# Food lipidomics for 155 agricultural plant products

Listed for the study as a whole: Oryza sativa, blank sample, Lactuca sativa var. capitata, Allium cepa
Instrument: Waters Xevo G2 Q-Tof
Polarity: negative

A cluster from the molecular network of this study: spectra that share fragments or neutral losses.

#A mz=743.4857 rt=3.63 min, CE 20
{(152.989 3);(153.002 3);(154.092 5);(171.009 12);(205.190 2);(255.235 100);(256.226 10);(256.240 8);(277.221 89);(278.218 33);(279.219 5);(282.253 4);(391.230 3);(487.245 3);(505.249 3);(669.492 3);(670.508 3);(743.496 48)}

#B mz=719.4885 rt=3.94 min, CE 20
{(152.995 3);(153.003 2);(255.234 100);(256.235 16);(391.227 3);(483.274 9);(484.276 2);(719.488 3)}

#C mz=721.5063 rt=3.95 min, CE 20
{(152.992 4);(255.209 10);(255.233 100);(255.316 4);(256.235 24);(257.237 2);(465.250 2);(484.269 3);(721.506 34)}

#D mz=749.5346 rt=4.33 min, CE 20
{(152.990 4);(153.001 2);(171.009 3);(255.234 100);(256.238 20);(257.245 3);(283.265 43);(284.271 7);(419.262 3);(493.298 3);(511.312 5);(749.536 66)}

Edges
D - A: 6.049 (+H6)
D - C: 28.028 (+C2H4)
C - B: 2.018 (+H2)

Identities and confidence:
A: Ion C40H72O10P-, likely [M-H]- of C40H73O10P; structure open. Likely class: Glycerophospholipids.
D: Ion C40H78O10P-, likely [M-H]- of C40H79O10P; structure open. Likely class: Glycerophospholipids.
C: [M-H]- of PG 16:0_16:0, C38H75O10P; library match, given at the level the spectrum supports. The spectrum gives chain length, not branching or attachment site. Compound class: phosphatidylglycerol (or its isomer BMP).
B: Best ion formula, uncertain: C38H72O10P-.
